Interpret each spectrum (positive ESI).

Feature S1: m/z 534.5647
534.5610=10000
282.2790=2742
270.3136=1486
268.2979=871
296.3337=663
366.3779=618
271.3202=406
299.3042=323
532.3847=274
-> Unassigned. Observed at 713 s.

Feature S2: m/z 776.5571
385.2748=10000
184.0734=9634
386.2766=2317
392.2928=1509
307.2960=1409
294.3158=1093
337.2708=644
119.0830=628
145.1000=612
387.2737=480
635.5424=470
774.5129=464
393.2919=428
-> Composition C45H79NO7P+; not identified further. Likely class: Glycerophospholipids. Observed at 655 s.
Assigned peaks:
294.3158 = C20H40N+
385.2748 = C25H37O3+
635.5424 = C43H71O3+

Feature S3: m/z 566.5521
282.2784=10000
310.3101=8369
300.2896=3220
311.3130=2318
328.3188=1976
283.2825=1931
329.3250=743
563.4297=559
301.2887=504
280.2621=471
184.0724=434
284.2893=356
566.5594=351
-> C36H72NO3+; most likely C36H71NO3 as [M+H]+. No structure assigned. Observed at 624 s.
Assigned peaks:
280.2621 = C18H34NO+
282.2784 = C18H36NO+
300.2896 = C18H38NO2+
301.2887 = C22H37+
310.3101 = C20H40NO+
Ranked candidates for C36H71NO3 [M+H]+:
CCCCCCCCCCCCCCCCCC(=O)NCCOC(=O)CCCCCCCCCCCCCCC (in silico) (0.08)
CCCCCCCCCCCCCCCCCC(=O)OCCNC(=O)CCCCCCCCCCCCCCC (in silico) (0.06)
N-hexadecanoyl-N-(2-hydroxyethyl)octadecanamide, CCCCCCCCCCCCCCCCCC(=O)N(CCO)C(=O)CCCCCCCCCCCCCCC (0.05)
not listed (0.81)

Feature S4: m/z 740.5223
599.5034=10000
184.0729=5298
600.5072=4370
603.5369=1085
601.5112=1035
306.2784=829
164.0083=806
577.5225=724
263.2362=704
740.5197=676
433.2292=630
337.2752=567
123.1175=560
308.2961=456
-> Composition C41H75NO8P+; not identified further. Likely class: Glycerophospholipids. Observed at 788 s.
Assigned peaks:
123.1175 = C9H15+
263.2362 = C18H31O+
306.2784 = C20H36NO+
308.2961 = C20H38NO+
337.2752 = C21H37O3+
599.5034 = C39H67O4+
603.5369 = C39H71O4+
740.5197 = C41H75NO8P+ precursor

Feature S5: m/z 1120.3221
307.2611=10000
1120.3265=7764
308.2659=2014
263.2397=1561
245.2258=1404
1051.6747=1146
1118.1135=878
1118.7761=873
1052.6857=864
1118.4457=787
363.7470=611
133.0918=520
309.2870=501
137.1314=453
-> Not annotated. Observed at 771 s.

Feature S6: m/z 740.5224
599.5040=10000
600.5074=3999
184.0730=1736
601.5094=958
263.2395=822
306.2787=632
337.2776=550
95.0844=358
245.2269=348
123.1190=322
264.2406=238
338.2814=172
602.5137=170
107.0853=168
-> Composition C41H75NO8P+; not identified further. Observed at 649 s.
Assigned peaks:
306.2787 = C20H36NO+
599.5040 = C39H67O4+

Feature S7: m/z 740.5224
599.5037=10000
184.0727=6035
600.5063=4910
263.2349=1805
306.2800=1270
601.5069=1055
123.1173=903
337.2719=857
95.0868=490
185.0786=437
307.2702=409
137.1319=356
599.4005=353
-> Composition C41H75NO8P+; not identified further. Observed at 647 s.
Assigned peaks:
123.1173 = C9H15+
306.2800 = C20H36NO+
337.2719 = C21H37O3+
599.5037 = C39H67O4+

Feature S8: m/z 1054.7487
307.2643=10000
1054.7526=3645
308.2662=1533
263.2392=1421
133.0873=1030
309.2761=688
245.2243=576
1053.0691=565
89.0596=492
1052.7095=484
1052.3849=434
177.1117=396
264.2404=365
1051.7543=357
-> Unknown. Observed at 740 s.

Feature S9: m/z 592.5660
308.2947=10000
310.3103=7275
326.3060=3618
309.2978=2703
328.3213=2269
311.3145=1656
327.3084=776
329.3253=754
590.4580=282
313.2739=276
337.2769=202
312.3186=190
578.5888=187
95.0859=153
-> Composition C38H74NO3+; not identified further. Observed at 641 s.
Assigned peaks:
308.2947 = C20H38NO+
310.3103 = C20H40NO+
326.3060 = C20H40NO2+
328.3213 = C20H42NO2+
Ranked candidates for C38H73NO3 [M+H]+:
N-(2-hydroxyethyl)-N-[(Z)-octadec-9-enoyl]octadecanamide, CCCCCCCCC=CCCCCCCCC(=O)N(CCO)C(=O)CCCCCCCCCCCCCCCCC (0.41)
2-[[(Z)-octadec-9-enoyl]amino]ethyl octadecanoate, CCCCCCCCC=CCCCCCCCC(=O)NCCOC(=O)CCCCCCCCCCCCCCCCC (0.30)
not listed (0.29)

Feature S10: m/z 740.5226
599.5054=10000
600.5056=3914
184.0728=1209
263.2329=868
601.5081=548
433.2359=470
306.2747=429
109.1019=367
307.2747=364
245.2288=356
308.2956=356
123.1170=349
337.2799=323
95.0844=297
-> Composition C41H75NO8P+; not identified further. Likely class: Glycerophospholipids. Observed at 684 s.
Assigned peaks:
433.2359 = C21H38O7P+
599.5054 = C39H67O4+

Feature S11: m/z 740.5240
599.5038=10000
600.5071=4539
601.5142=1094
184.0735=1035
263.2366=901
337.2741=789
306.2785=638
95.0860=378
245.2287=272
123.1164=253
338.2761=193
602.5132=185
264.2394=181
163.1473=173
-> Composition C41H75NO8P+; not identified further. Likely class: Glycerophospholipids. Observed at 650 s.
Assigned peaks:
263.2366 = C18H31O+
306.2785 = C20H36NO+
337.2741 = C21H37O3+
599.5038 = C39H67O4+

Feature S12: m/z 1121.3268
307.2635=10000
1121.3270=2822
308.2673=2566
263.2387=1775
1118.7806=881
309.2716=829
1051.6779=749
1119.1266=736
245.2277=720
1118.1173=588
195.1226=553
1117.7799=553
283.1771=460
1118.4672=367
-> No annotation. Observed at 781 s.

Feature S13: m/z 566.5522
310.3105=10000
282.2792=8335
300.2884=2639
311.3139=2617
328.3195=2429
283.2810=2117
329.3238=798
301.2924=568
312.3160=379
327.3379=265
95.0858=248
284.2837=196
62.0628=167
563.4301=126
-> C36H72NO3+; most likely C36H71NO3 as [M+H]+. No structure assigned. Observed at 629 s.
Assigned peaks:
282.2792 = C18H36NO+
300.2884 = C18H38NO2+
310.3105 = C20H40NO+
328.3195 = C20H42NO2+
Ranked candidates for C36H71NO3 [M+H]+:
CCCCCCCCCCCCCCCCCC(=O)NCCOC(=O)CCCCCCCCCCCCCCC (in silico) (0.08)
CCCCCCCCCCCCCCCCCC(=O)OCCNC(=O)CCCCCCCCCCCCCCC (in silico) (0.06)
N-hexadecanoyl-N-(2-hydroxyethyl)octadecanamide, CCCCCCCCCCCCCCCCCC(=O)N(CCO)C(=O)CCCCCCCCCCCCCCC (0.05)
not listed (0.81)

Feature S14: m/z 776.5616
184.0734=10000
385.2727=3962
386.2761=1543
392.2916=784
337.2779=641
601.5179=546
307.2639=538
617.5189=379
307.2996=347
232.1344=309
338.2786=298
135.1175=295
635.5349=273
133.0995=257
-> Composition C45H79NO7P+; not identified further. Likely class: Glycerophospholipids. Observed at 645 s.
Assigned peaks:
307.2639 = C20H35O2+
392.2916 = C20H43NO4P+
601.5179 = C39H69O4+

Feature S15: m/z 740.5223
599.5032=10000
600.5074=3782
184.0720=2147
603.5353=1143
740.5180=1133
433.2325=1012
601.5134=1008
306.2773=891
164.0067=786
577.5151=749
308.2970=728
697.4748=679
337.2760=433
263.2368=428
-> Composition C41H75NO8P+; not identified further. Likely class: Glycerophospholipids. Observed at 785 s.
Assigned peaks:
263.2368 = C18H31O+
306.2773 = C20H36NO+
433.2325 = C21H38O7P+
599.5032 = C39H67O4+
603.5353 = C39H71O4+
740.5180 = C41H75NO8P+ precursor

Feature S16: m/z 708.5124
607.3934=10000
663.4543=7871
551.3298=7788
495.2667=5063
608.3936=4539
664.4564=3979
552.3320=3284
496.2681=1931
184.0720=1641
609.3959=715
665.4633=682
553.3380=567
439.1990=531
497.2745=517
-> No annotation. Observed at 706 s.

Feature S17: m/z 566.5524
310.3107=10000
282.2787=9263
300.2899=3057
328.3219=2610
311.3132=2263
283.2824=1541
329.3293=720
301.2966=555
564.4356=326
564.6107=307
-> C36H72NO3+; most likely C36H71NO3 as [M+H]+. No structure assigned. Observed at 625 s.
Assigned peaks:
282.2787 = C18H36NO+
300.2899 = C18H38NO2+
310.3107 = C20H40NO+
328.3219 = C20H42NO2+
Ranked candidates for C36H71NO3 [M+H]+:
CCCCCCCCCCCCCCCCCC(=O)NCCOC(=O)CCCCCCCCCCCCCCC (in silico) (0.08)
CCCCCCCCCCCCCCCCCC(=O)OCCNC(=O)CCCCCCCCCCCCCCC (in silico) (0.06)
N-hexadecanoyl-N-(2-hydroxyethyl)octadecanamide, CCCCCCCCCCCCCCCCCC(=O)N(CCO)C(=O)CCCCCCCCCCCCCCC (0.05)
not listed (0.81)

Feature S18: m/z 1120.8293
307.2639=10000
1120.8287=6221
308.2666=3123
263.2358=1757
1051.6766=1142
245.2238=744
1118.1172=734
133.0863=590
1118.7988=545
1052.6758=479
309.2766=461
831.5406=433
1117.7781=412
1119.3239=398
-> No confident match or formula. Observed at 751 s.

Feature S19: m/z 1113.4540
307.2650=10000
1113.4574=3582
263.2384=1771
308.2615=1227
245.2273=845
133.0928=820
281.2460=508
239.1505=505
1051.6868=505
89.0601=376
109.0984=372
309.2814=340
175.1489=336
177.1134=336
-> No confident match or formula. Observed at 776 s.

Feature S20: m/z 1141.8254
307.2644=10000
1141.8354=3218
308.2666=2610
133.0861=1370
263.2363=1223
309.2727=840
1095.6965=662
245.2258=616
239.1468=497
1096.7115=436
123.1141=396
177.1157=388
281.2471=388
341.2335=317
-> Unknown. Observed at 711 s.

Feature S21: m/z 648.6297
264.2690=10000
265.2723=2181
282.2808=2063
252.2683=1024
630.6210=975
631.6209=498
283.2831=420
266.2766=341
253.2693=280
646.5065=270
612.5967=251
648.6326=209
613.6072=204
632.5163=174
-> ceramide; Cer 18:1;O2/24:1; C42H81NO3; [M+H]+. Observed at 699 s.
Assigned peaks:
252.2683 = C17H34N+
264.2690 = C18H34N+
630.6210 = C42H80NO2+ (H2O lost)
648.6326 = C42H82NO3+ precursor

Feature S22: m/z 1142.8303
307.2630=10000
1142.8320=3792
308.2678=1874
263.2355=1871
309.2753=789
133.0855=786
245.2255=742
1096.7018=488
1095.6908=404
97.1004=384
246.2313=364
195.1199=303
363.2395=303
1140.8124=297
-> Not annotated. Observed at 731 s.

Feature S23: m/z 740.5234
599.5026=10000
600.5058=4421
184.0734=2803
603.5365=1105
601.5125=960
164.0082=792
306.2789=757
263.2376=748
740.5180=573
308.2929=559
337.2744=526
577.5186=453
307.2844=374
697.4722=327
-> Composition C41H75NO8P+; not identified further. Likely class: Glycerophospholipids. Observed at 787 s.
Assigned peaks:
263.2376 = C18H31O+
306.2789 = C20H36NO+
308.2929 = C20H38NO+
337.2744 = C21H37O3+
577.5186 = C37H69O4+
599.5026 = C39H67O4+
603.5365 = C39H71O4+
740.5180 = C41H75NO8P+ precursor

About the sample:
Source given for the study: food metagenome
MS platform: maXis
This injection: extract: ethanol-water (19:1); setting: solid material, frozen; food category: food_source_plant; method: C18 reverse phase UHPLC, ESI positive, Bruker maXis impact HD; material: Mixed_seeds
Data set: GFOP - Food - Beverage - Data set 1
